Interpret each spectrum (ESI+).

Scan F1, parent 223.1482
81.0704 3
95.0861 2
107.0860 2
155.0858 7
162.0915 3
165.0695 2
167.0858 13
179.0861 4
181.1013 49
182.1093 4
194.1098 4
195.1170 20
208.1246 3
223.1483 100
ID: Ion formula C17H19+; adduct and structure open. Observed at 3.6 min.
Peak formulas, by exact mass: m/z 81.0704 C6H9+ (C11H10 lost) | m/z 95.0861 C7H11+ (C10H8 lost) | m/z 107.0860 C8H11+ (C9H8 lost) | m/z 155.0858 C12H11+ (C5H8 lost) | m/z 165.0695 C13H9+ (C4H10 lost) | m/z 167.0858 C13H11+ (C4H8 lost) | m/z 179.0861 C14H11+ (C3H8 lost) | m/z 181.1013 C14H13+ (C3H6 lost) | m/z 195.1170 C15H15+ (C2H4 lost) | m/z 223.1483 C17H19+ (precursor)

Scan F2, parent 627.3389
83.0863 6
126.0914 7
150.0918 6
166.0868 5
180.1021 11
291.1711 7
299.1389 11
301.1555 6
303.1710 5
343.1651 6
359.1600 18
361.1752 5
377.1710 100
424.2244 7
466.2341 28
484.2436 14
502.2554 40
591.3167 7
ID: Likely formula C33H46N4O8 ([M+H]+, ion C33H47N4O8+). Class: Tetrapyrroles and derivatives. Observed at 3.6 min.
Peak formulas, by exact mass: m/z 83.0863 C6H11+ | m/z 126.0914 C7H12NO+ | m/z 150.0918 C9H12NO+ | m/z 166.0868 C9H12NO2+ | m/z 180.1021 C10H14NO2+ | m/z 291.1711 C16H23N2O3+ | m/z 299.1389 C17H19N2O3+ | m/z 301.1555 C17H21N2O3+ | m/z 303.1710 C17H23N2O3+ | m/z 343.1651 C19H23N2O4+ | m/z 359.1600 C19H23N2O5+ | m/z 377.1710 C19H25N2O6+ | m/z 424.2244 C24H30N3O4+ | m/z 466.2341 C26H32N3O5+ (C7H15NO3 lost) | m/z 502.2554 C26H36N3O7+ (C7H11NO lost)

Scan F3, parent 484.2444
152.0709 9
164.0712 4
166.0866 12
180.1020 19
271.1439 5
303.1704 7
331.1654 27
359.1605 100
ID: Likely formula C26H33N3O6 ([M+H]+, ion C26H34N3O6+). Class: Tetrapyrroles and derivatives. Observed at 3.7 min.
Peak formulas, by exact mass: m/z 152.0709 C8H10NO2+ | m/z 164.0712 C9H10NO2+ | m/z 166.0866 C9H12NO2+ | m/z 180.1020 C10H14NO2+ | m/z 303.1704 C17H23N2O3+ (C9H11NO3 lost) | m/z 331.1654 C18H23N2O4+ (C8H11NO2 lost) | m/z 359.1605 C19H23N2O5+ (C7H11NO lost)

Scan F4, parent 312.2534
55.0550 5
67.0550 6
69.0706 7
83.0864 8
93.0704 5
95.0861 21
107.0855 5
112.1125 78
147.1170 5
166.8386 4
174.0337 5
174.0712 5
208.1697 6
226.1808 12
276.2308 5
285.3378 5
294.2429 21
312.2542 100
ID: Ion formula C18H34NO3+; adduct and structure open. Observed at 3.7 min.
Peak formulas, by exact mass: m/z 55.0550 C4H7+ | m/z 67.0550 C5H7+ | m/z 69.0706 C5H9+ | m/z 83.0864 C6H11+ | m/z 93.0704 C7H9+ | m/z 95.0861 C7H11+ | m/z 107.0855 C8H11+ | m/z 112.1125 C7H14N+ | m/z 147.1170 C11H15+ (C7H19NO3 lost) | m/z 208.1697 C13H22NO+ (C5H12O2 lost) | m/z 226.1808 C13H24NO2+ (C5H10O lost) | m/z 294.2429 C18H32NO2+ (H2O lost) | m/z 312.2542 C18H34NO3+ (precursor)

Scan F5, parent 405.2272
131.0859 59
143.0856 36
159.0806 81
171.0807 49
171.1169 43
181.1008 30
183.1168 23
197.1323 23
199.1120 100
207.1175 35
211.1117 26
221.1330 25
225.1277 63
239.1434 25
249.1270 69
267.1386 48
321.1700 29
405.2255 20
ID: Likely formula C23H32O6 ([M+H]+, ion C23H33O6+). Observed at 3.7 min.
Peak formulas, by exact mass: m/z 131.0859 C10H11+ | m/z 143.0856 C11H11+ | m/z 159.0806 C11H11O+ | m/z 171.0807 C12H11O+ | m/z 171.1169 C13H15+ | m/z 181.1008 C14H13+ | m/z 183.1168 C14H15+ | m/z 197.1323 C15H17+ | m/z 199.1120 C14H15O+ | m/z 207.1175 C16H15+ (C7H18O6 lost) | m/z 211.1117 C15H15O+ (C8H18O5 lost) | m/z 221.1330 C17H17+ (C6H16O6 lost) | m/z 225.1277 C16H17O+ (C7H16O5 lost) | m/z 239.1434 C17H19O+ (C6H14O5 lost) | m/z 321.1700 C18H25O5+ (C5H8O lost) | m/z 405.2255 C23H33O6+ (precursor)
Possible structures (probability): CCC(C)C(=O)OC1CC(=O)C=C2C=CC(C)C(CCC3CC(O)CC(=O)O3)C21 as [M+H]+ (in silico), p=11% | CCC(C)C(=O)OC1CC=CC2=CC(=O)C(C)C(CCC(O)CC(O)CC(=O)O)C21 as [M+H-H2O]+, p=10% | CCC(C)C(=O)OC1CCC=C2C=CC(C)C(C=CC(=O)CC(O)CC(=O)O)C21 as [M+H]+, p=10% | CCC(C)C(=O)OC1CC(=O)C=C2C=CC(C)C(CCC(O)CC(O)CC(=O)O)C21 as [M+H-H2O]+, p=5% | CCC(C)C(=O)OC1CC=CC2=CC(=O)C(C)C(CCC3CC(O)CC(=O)O3)C21 as [M+H]+ (in silico), p=3% | not listed, p=61%

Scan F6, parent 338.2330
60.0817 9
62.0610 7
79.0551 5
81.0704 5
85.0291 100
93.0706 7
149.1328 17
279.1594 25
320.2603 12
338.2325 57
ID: Fragments are those of a acylcarnitine. Mass fits CAR 12:3, C19H31NO4, as [M+H]+. Observed at 3.7 min.
Peak formulas, by exact mass: m/z 60.0817 C3H10N+ | m/z 62.0610 C2H8NO+ | m/z 79.0551 C6H7+ | m/z 81.0704 C6H9+ | m/z 85.0291 C4H5O2+ | m/z 93.0706 C7H9+ | m/z 149.1328 C11H17+ (C8H15NO4 lost) | m/z 279.1594 C16H23O4+ (C3H9N lost) | m/z 338.2325 C19H32NO4+ (precursor)

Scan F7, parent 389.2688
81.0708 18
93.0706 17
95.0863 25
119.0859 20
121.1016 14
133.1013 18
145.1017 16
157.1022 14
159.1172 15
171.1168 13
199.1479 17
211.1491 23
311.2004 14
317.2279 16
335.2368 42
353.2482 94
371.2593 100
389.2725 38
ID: Ion formula C24H37O4+; adduct and structure open. Class: Steroids and steroid derivatives. Observed at 3.7 min.
Peak formulas, by exact mass: m/z 81.0708 C6H9+ | m/z 93.0706 C7H9+ | m/z 95.0863 C7H11+ | m/z 119.0859 C9H11+ | m/z 121.1016 C9H13+ | m/z 133.1013 C10H13+ | m/z 145.1017 C11H13+ | m/z 157.1022 C12H13+ | m/z 159.1172 C12H15+ | m/z 171.1168 C13H15+ | m/z 199.1479 C15H19+ (C9H18O4 lost) | m/z 211.1491 C16H19+ (C8H18O4 lost) | m/z 311.2004 C21H27O2+ (C3H10O2 lost) | m/z 317.2279 C24H29+ (H8O4 lost) | m/z 335.2368 C24H31O+ (3 H2O lost) | m/z 353.2482 C24H33O2+ (2 H2O lost) | m/z 371.2593 C24H35O3+ (H2O lost) | m/z 389.2725 C24H37O4+ (precursor)

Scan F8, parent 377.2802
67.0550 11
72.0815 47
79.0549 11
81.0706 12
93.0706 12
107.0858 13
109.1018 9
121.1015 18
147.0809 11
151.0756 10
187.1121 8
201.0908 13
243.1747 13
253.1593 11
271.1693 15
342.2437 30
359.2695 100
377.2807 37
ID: Likely formula C22H36N2O3 ([M+H]+, ion C22H37N2O3+). Observed at 3.7 min.
Peak formulas, by exact mass: m/z 67.0550 C5H7+ | m/z 72.0815 C4H10N+ | m/z 79.0549 C6H7+ | m/z 81.0706 C6H9+ | m/z 93.0706 C7H9+ | m/z 107.0858 C8H11+ | m/z 109.1018 C8H13+ | m/z 121.1015 C9H13+ | m/z 147.0809 C10H11O+ | m/z 151.0756 C9H11O2+ | m/z 187.1121 C13H15O+ (C9H22N2O2 lost) | m/z 201.0908 C13H13O2+ (C9H24N2O lost) | m/z 243.1747 C17H23O+ (C5H14N2O2 lost) | m/z 342.2437 C22H32NO2+ (H2O + NH3 lost) | m/z 359.2695 C22H35N2O2+ (H2O lost) | m/z 377.2807 C22H37N2O3+ (precursor)

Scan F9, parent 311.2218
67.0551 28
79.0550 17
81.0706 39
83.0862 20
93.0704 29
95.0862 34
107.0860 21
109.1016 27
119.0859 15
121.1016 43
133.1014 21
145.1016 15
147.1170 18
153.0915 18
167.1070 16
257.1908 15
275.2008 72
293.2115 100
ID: Ion formula C18H31O4+; adduct and structure open. Class: Fatty Acyls. Observed at 3.7 min.
Peak formulas, by exact mass: m/z 67.0551 C5H7+ | m/z 79.0550 C6H7+ | m/z 81.0706 C6H9+ | m/z 83.0862 C6H11+ | m/z 93.0704 C7H9+ | m/z 95.0862 C7H11+ | m/z 107.0860 C8H11+ | m/z 109.1016 C8H13+ | m/z 119.0859 C9H11+ (C9H20O4 lost) | m/z 121.1016 C9H13+ (C9H18O4 lost) | m/z 133.1014 C10H13+ (C8H18O4 lost) | m/z 145.1016 C11H13+ (C7H18O4 lost) | m/z 147.1170 C11H15+ (C7H16O4 lost) | m/z 153.0915 C9H13O2+ (C9H18O2 lost) | m/z 167.1070 C10H15O2+ (C8H16O2 lost) | m/z 257.1908 C18H25O+ (3 H2O lost) | m/z 275.2008 C18H27O2+ (2 H2O lost) | m/z 293.2115 C18H29O3+ (H2O lost)

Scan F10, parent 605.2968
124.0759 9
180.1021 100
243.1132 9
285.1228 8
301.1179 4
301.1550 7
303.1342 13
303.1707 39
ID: Ion formula C33H41N4O7+; adduct and structure open. Class: Tetrapyrroles and derivatives. Observed at 3.8 min.
Peak formulas, by exact mass: m/z 124.0759 C7H10NO+ | m/z 180.1021 C10H14NO2+ | m/z 243.1132 C14H15N2O2+ | m/z 301.1550 C17H21N2O3+ | m/z 303.1342 C16H19N2O4+ | m/z 303.1707 C17H23N2O3+

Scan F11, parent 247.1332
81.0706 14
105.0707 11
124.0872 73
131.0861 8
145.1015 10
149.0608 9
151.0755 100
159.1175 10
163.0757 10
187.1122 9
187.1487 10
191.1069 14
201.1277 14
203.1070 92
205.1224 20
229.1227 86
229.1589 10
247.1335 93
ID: Ion formula C15H19O3+; adduct and structure open. Class: Benzopyrans. Observed at 3.8 min.
Peak formulas, by exact mass: m/z 81.0706 C6H9+ (C9H10O3 lost) | m/z 105.0707 C8H9+ (C7H10O3 lost) | m/z 131.0861 C10H11+ (C5H8O3 lost) | m/z 145.1015 C11H13+ (C4H6O3 lost) | m/z 149.0608 C9H9O2+ (C6H10O lost) | m/z 151.0755 C9H11O2+ (C6H8O lost) | m/z 159.1175 C12H15+ (C3H4O3 lost) | m/z 163.0757 C10H11O2+ (C5H8O lost) | m/z 187.1122 C13H15O+ (C2H4O2 lost) | m/z 191.1069 C12H15O2+ (C3H4O lost) | m/z 201.1277 C14H17O+ (CH2O2 lost) | m/z 203.1070 C13H15O2+ (C2H4O lost) | m/z 205.1224 C13H17O2+ (C2H2O lost) | m/z 229.1227 C15H17O2+ (H2O lost) | m/z 247.1335 C15H19O3+ (precursor)

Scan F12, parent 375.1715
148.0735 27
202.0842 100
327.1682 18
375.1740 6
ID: Not annotated. Observed at 3.8 min.

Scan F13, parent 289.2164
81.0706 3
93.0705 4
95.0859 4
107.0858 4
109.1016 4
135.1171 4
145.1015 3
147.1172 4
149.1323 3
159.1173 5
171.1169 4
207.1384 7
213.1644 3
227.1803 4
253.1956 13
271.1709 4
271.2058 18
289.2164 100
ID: Likely formula C19H28O2 ([M+H]+, ion C19H29O2+). Class: Steroids and steroid derivatives. Observed at 3.8 min.
Peak formulas, by exact mass: m/z 81.0706 C6H9+ | m/z 93.0705 C7H9+ (C12H20O2 lost) | m/z 95.0859 C7H11+ (C12H18O2 lost) | m/z 107.0858 C8H11+ (C11H18O2 lost) | m/z 109.1016 C8H13+ (C11H16O2 lost) | m/z 135.1171 C10H15+ (C9H14O2 lost) | m/z 145.1015 C11H13+ (C8H16O2 lost) | m/z 147.1172 C11H15+ (C8H14O2 lost) | m/z 149.1323 C11H17+ (C8H12O2 lost) | m/z 159.1173 C12H15+ (C7H14O2 lost) | m/z 171.1169 C13H15+ (C6H14O2 lost) | m/z 207.1384 C13H19O2+ (C6H10 lost) | m/z 213.1644 C16H21+ (C3H8O2 lost) | m/z 227.1803 C17H23+ (C2H6O2 lost) | m/z 253.1956 C19H25+ (2 H2O lost) | m/z 271.2058 C19H27O+ (H2O lost) | m/z 289.2164 C19H29O2+ (precursor)

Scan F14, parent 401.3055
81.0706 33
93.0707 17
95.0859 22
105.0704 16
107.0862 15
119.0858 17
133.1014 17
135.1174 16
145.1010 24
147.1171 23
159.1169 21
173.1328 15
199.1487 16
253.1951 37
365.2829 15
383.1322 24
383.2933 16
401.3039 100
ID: Ion formula C26H41O3+; adduct and structure open. Class: Steroids and steroid derivatives. Observed at 3.8 min.
Peak formulas, by exact mass: m/z 81.0706 C6H9+ | m/z 93.0707 C7H9+ | m/z 95.0859 C7H11+ | m/z 105.0704 C8H9+ | m/z 107.0862 C8H11+ | m/z 119.0858 C9H11+ | m/z 133.1014 C10H13+ | m/z 135.1174 C10H15+ | m/z 145.1010 C11H13+ | m/z 147.1171 C11H15+ | m/z 159.1169 C12H15+ | m/z 173.1328 C13H17+ | m/z 199.1487 C15H19+ | m/z 253.1951 C19H25+ (C7H16O3 lost) | m/z 401.3039 C26H41O3+ (precursor)

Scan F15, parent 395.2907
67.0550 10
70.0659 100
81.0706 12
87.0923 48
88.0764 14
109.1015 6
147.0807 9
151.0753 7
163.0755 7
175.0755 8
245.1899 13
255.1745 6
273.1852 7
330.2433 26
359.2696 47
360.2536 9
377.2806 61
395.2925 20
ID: Likely formula C22H38N2O4 ([M+H]+, ion C22H39N2O4+). Observed at 3.8 min.
Peak formulas, by exact mass: m/z 67.0550 C5H7+ | m/z 70.0659 C4H8N+ | m/z 81.0706 C6H9+ | m/z 87.0923 C4H11N2+ | m/z 88.0764 C4H10NO+ | m/z 109.1015 C8H13+ | m/z 147.0807 C10H11O+ | m/z 151.0753 C9H11O2+ | m/z 163.0755 C10H11O2+ | m/z 175.0755 C11H11O2+ | m/z 245.1899 C17H25O+ (C5H14N2O3 lost) | m/z 330.2433 C21H32NO2+ (CH7NO2 lost) | m/z 359.2696 C22H35N2O2+ (2 H2O lost) | m/z 360.2536 C22H34NO3+ (H2O + NH3 lost) | m/z 377.2806 C22H37N2O3+ (H2O lost) | m/z 395.2925 C22H39N2O4+ (precursor)

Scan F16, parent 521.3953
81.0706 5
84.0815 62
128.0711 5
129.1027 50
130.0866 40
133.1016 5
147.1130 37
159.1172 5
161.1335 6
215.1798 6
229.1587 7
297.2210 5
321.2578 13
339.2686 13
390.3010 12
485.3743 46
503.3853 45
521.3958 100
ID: Likely formula C30H52N2O5 ([M+H]+, ion C30H53N2O5+). Class: Steroids and steroid derivatives. Observed at 3.8 min.
Peak formulas, by exact mass: m/z 81.0706 C6H9+ | m/z 84.0815 C5H10N+ | m/z 128.0711 C6H10NO2+ | m/z 129.1027 C6H13N2O+ | m/z 130.0866 C6H12NO2+ | m/z 133.1016 C10H13+ | m/z 147.1130 C6H15N2O2+ | m/z 159.1172 C12H15+ | m/z 161.1335 C12H17+ | m/z 215.1798 C16H23+ | m/z 229.1587 C16H21O+ | m/z 390.3010 C24H40NO3+ (C6H13NO2 lost) | m/z 485.3743 C30H49N2O3+ (2 H2O lost) | m/z 503.3853 C30H51N2O4+ (H2O lost) | m/z 521.3958 C30H53N2O5+ (precursor)

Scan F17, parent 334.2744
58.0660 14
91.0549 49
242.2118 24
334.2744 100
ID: Likely formula C21H36NO2 ([M]+, ion C21H36NO2+). Class: Benzene and substituted derivatives. Observed at 3.9 min.
Peak formulas, by exact mass: m/z 58.0660 C3H8N+ | m/z 91.0549 C7H7+ | m/z 242.2118 C14H28NO2+ (C7H8 lost) | m/z 334.2744 C21H36NO2+ (precursor)
Possible structures for C21H36NO2 [M]+ (probability): C[N+](C)(CCCCCCCCCCCC(=O)O)Cc1ccccc1 (in silico), p=20% | not listed, p=80%

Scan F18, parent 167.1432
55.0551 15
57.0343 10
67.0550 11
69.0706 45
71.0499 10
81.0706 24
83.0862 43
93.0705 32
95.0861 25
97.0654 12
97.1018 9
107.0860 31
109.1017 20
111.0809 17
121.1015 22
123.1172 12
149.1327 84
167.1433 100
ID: Ion formula C11H19O+; adduct and structure open. Observed at 3.9 min.
Peak formulas, by exact mass: m/z 55.0551 C4H7+ (C7H12O lost) | m/z 57.0343 C3H5O+ (C8H14 lost) | m/z 67.0550 C5H7+ (C6H12O lost) | m/z 69.0706 C5H9+ (C6H10O lost) | m/z 71.0499 C4H7O+ (C7H12 lost) | m/z 81.0706 C6H9+ (C5H10O lost) | m/z 83.0862 C6H11+ (C5H8O lost) | m/z 93.0705 C7H9+ (C4H10O lost) | m/z 95.0861 C7H11+ (C4H8O lost) | m/z 97.0654 C6H9O+ (C5H10 lost) | m/z 97.1018 C7H13+ (C4H6O lost) | m/z 107.0860 C8H11+ (C3H8O lost) | m/z 109.1017 C8H13+ (C3H6O lost) | m/z 111.0809 C7H11O+ (C4H8 lost) | m/z 121.1015 C9H13+ (C2H6O lost) | m/z 123.1172 C9H15+ (C2H4O lost) | m/z 149.1327 C11H17+ (H2O lost) | m/z 167.1433 C11H19O+ (precursor)

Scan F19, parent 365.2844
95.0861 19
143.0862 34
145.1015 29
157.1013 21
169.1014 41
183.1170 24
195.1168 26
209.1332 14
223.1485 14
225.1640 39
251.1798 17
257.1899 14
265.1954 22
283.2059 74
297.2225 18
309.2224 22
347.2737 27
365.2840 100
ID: Ion formula C26H37O+; adduct and structure open. Observed at 3.9 min.
Peak formulas, by exact mass: m/z 95.0861 C7H11+ | m/z 143.0862 C11H11+ | m/z 145.1015 C11H13+ | m/z 157.1013 C12H13+ | m/z 169.1014 C13H13+ (C13H24O lost) | m/z 183.1170 C14H15+ (C12H22O lost) | m/z 195.1168 C15H15+ (C11H22O lost) | m/z 209.1332 C16H17+ (C10H20O lost) | m/z 223.1485 C17H19+ (C9H18O lost) | m/z 225.1640 C17H21+ (C9H16O lost) | m/z 251.1798 C19H23+ (C7H14O lost) | m/z 257.1899 C18H25O+ (C8H12 lost) | m/z 265.1954 C20H25+ (C6H12O lost) | m/z 283.2059 C20H27O+ (C6H10 lost) | m/z 297.2225 C21H29O+ (C5H8 lost) | m/z 309.2224 C22H29O+ (C4H8 lost) | m/z 347.2737 C26H35+ (H2O lost) | m/z 365.2840 C26H37O+ (precursor)

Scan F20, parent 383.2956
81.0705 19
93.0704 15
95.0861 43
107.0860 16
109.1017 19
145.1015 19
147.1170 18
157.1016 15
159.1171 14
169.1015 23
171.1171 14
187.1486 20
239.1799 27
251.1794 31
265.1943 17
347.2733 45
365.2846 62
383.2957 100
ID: Ion formula C26H39O2+; adduct and structure open. Class: Steroids and steroid derivatives. Observed at 3.9 min.
Peak formulas, by exact mass: m/z 81.0705 C6H9+ | m/z 93.0704 C7H9+ | m/z 95.0861 C7H11+ | m/z 107.0860 C8H11+ | m/z 109.1017 C8H13+ | m/z 145.1015 C11H13+ | m/z 147.1170 C11H15+ | m/z 157.1016 C12H13+ | m/z 159.1171 C12H15+ | m/z 169.1015 C13H13+ | m/z 171.1171 C13H15+ | m/z 187.1486 C14H19+ (C12H20O2 lost) | m/z 239.1799 C18H23+ (C8H16O2 lost) | m/z 251.1794 C19H23+ (C7H16O2 lost) | m/z 347.2733 C26H35+ (2 H2O lost) | m/z 365.2846 C26H37O+ (H2O lost) | m/z 383.2957 C26H39O2+ (precursor)
Possible structures (probability): CC(=O)CCCC(C)C1CCC2C3=CC=C4CC(O)CC(O)C4(C)C3CCC21C as [M+H-H2O]+, p=11% | CC(C=CC(C)C1CC(O)C2=C3CC(O)C4CC(O)CCC4(C)C3CCC21C)CO as [M+H-2H2O]+, p=3% | not listed, p=86%

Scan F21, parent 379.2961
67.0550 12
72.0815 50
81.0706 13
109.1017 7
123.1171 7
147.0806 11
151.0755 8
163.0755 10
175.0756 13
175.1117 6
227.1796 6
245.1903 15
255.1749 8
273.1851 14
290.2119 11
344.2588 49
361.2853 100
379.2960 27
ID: Likely formula C22H38N2O3 ([M+H]+, ion C22H39N2O3+). Observed at 3.9 min.
Peak formulas, by exact mass: m/z 67.0550 C5H7+ | m/z 72.0815 C4H10N+ | m/z 81.0706 C6H9+ | m/z 109.1017 C8H13+ | m/z 123.1171 C9H15+ | m/z 147.0806 C10H11O+ | m/z 151.0755 C9H11O2+ | m/z 163.0755 C10H11O2+ | m/z 175.0756 C11H11O2+ | m/z 175.1117 C12H15O+ | m/z 245.1903 C17H25O+ (C5H14N2O2 lost) | m/z 290.2119 C18H28NO2+ (C4H11NO lost) | m/z 344.2588 C22H34NO2+ (H2O + NH3 lost) | m/z 361.2853 C22H37N2O2+ (H2O lost) | m/z 379.2960 C22H39N2O3+ (precursor)

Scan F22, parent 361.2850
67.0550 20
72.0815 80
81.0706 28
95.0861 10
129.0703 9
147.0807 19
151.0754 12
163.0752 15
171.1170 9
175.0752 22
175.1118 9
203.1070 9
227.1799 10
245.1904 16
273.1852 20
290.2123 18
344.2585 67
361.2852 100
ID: Ion formula C22H37N2O2+; adduct and structure open. Observed at 3.9 min.
Peak formulas, by exact mass: m/z 67.0550 C5H7+ | m/z 72.0815 C4H10N+ | m/z 81.0706 C6H9+ | m/z 95.0861 C7H11+ | m/z 129.0703 C10H9+ | m/z 147.0807 C10H11O+ | m/z 151.0754 C9H11O2+ | m/z 163.0752 C10H11O2+ (C12H26N2 lost) | m/z 171.1170 C13H15+ (C9H22N2O2 lost) | m/z 175.0752 C11H11O2+ (C11H26N2 lost) | m/z 175.1118 C12H15O+ (C10H22N2O lost) | m/z 203.1070 C13H15O2+ (C9H22N2 lost) | m/z 227.1799 C17H23+ (C5H14N2O2 lost) | m/z 245.1904 C17H25O+ (C5H12N2O lost) | m/z 273.1852 C18H25O2+ (C4H12N2 lost) | m/z 290.2123 C18H28NO2+ (C4H9N lost) | m/z 344.2585 C22H34NO2+ (NH3 lost) | m/z 361.2852 C22H37N2O2+ (precursor)

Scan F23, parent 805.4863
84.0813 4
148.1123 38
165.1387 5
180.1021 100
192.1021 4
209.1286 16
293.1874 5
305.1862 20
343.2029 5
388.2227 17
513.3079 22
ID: No confident match or formula. Observed at 4.0 min.

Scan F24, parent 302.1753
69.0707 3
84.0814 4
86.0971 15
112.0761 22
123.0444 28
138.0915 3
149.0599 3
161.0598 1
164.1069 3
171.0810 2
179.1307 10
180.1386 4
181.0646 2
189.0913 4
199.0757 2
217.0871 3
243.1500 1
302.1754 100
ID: Likely formula C18H23NO3 ([M+H]+, ion C18H24NO3+). Observed at 4.0 min.
Peak formulas, by exact mass: m/z 69.0707 C5H9+ | m/z 84.0814 C5H10N+ | m/z 86.0971 C5H12N+ | m/z 112.0761 C6H10NO+ (C12H14O2 lost) | m/z 123.0444 C7H7O2+ (C11H17NO lost) | m/z 138.0915 C8H12NO+ (C10H12O2 lost) | m/z 149.0599 C9H9O2+ (C9H15NO lost) | m/z 161.0598 C10H9O2+ (C8H15NO lost) | m/z 164.1069 C10H14NO+ (C8H10O2 lost) | m/z 171.0810 C12H11O+ (C6H13NO2 lost) | m/z 179.1307 C11H17NO+• | m/z 180.1386 C11H18NO+ (C7H6O2 lost) | m/z 189.0913 C12H13O2+ (C6H11NO lost) | m/z 199.0757 C13H11O2+ (C5H13NO lost) | m/z 217.0871 C13H13O3+ (C5H11N lost) | m/z 302.1754 C18H24NO3+ (precursor)
Possible structures for C18H23NO3 [M+H]+ (probability): O=C(C=CC=CCCc1ccc(O)c(O)c1)N1CCCCC1 (in silico), p=19% | not listed, p=81%

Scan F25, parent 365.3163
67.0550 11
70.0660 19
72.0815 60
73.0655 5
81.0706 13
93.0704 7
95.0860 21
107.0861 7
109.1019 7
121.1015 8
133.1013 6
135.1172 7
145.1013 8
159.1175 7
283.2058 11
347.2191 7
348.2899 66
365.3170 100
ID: Ion formula C22H41N2O2+; adduct and structure open. Observed at 4.0 min.
Peak formulas, by exact mass: m/z 67.0550 C5H7+ | m/z 70.0660 C4H8N+ | m/z 72.0815 C4H10N+ | m/z 73.0655 C4H9O+ | m/z 81.0706 C6H9+ | m/z 93.0704 C7H9+ | m/z 95.0860 C7H11+ | m/z 107.0861 C8H11+ | m/z 109.1019 C8H13+ | m/z 121.1015 C9H13+ | m/z 133.1013 C10H13+ | m/z 135.1172 C10H15+ | m/z 145.1013 C11H13+ | m/z 159.1175 C12H15+ | m/z 348.2899 C22H38NO2+ (NH3 lost) | m/z 365.3170 C22H41N2O2+ (precursor)

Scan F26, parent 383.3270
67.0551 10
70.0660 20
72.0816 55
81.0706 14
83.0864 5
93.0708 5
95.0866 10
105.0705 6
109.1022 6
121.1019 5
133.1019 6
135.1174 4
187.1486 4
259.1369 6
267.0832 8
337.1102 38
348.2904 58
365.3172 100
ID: Likely formula C22H42N2O3 ([M+H]+, ion C22H43N2O3+). Observed at 4.0 min.
Peak formulas, by exact mass: m/z 67.0551 C5H7+ | m/z 70.0660 C4H8N+ | m/z 72.0816 C4H10N+ | m/z 81.0706 C6H9+ | m/z 83.0864 C6H11+ | m/z 93.0708 C7H9+ | m/z 95.0866 C7H11+ | m/z 105.0705 C8H9+ | m/z 109.1022 C8H13+ | m/z 121.1019 C9H13+ | m/z 133.1019 C10H13+ | m/z 135.1174 C10H15+ | m/z 187.1486 C14H19+ (C8H24N2O3 lost) | m/z 348.2904 C22H38NO2+ (H2O + NH3 lost) | m/z 365.3172 C22H41N2O2+ (H2O lost)

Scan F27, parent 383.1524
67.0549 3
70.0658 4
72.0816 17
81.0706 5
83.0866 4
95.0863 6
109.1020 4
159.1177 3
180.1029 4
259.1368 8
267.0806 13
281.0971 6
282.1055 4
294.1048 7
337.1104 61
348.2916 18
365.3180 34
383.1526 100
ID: Likely formula C22H23ClN2O2 ([M+H]+, ion C22H24ClN2O2+). Class: Benzazepines. Observed at 4.0 min.
Peak formulas, by exact mass: m/z 67.0549 C5H7+ | m/z 70.0658 C4H8N+ | m/z 72.0816 C4H10N+ | m/z 81.0706 C6H9+ | m/z 83.0866 C6H11+ | m/z 95.0863 C7H11+ | m/z 109.1020 C8H13+ | m/z 159.1177 C12H15+ | m/z 180.1029 C10H14NO2+ | m/z 259.1368 C19H17N+• | m/z 282.1055 C18H17ClN+ (C4H7NO2 lost) | m/z 294.1048 C19H17ClN+ (C3H7NO2 lost) | m/z 337.1104 C20H18ClN2O+ (C2H6O lost) | m/z 383.1526 C22H24ClN2O2+ (precursor)

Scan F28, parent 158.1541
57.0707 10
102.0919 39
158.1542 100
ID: Likely formula C9H19NO ([M+H]+, ion C9H20NO+). Observed at 4.0 min.
Peak formulas, by exact mass: m/z 57.0707 C4H9+ (C5H11NO lost) | m/z 102.0919 C5H12NO+ (C4H8 lost) | m/z 158.1542 C9H20NO+ (precursor)

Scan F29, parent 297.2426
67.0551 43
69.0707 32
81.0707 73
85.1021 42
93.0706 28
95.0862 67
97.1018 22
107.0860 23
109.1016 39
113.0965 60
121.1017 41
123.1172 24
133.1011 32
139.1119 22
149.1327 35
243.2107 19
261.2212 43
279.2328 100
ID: Ion formula C18H33O3+; adduct and structure open. Observed at 4.1 min.
Peak formulas, by exact mass: m/z 67.0551 C5H7+ | m/z 69.0707 C5H9+ | m/z 81.0707 C6H9+ | m/z 85.1021 C6H13+ | m/z 93.0706 C7H9+ | m/z 95.0862 C7H11+ | m/z 97.1018 C7H13+ | m/z 107.0860 C8H11+ (C10H22O3 lost) | m/z 109.1016 C8H13+ (C10H20O3 lost) | m/z 113.0965 C7H13O+ (C11H20O2 lost) | m/z 121.1017 C9H13+ (C9H20O3 lost) | m/z 123.1172 C9H15+ (C9H18O3 lost) | m/z 133.1011 C10H13+ (C8H20O3 lost) | m/z 139.1119 C9H15O+ (C9H18O2 lost) | m/z 149.1327 C11H17+ (C7H16O3 lost) | m/z 243.2107 C18H27+ (3 H2O lost) | m/z 261.2212 C18H29O+ (2 H2O lost) | m/z 279.2328 C18H31O2+ (H2O lost)

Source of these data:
Source: Homo sapiens
Mass spectrometer: Q Exactive
Sample: treatment: anti-inflammatory diet; extract: methanol-water (1:1); time: visit T1; clinical group: rheumatoid arthritis; method: C18 reverse phase, ESI positive, Q Exactive; material: feces
Data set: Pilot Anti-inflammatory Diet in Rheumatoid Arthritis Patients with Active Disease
Keywords: rheumatoid arthritis, diet
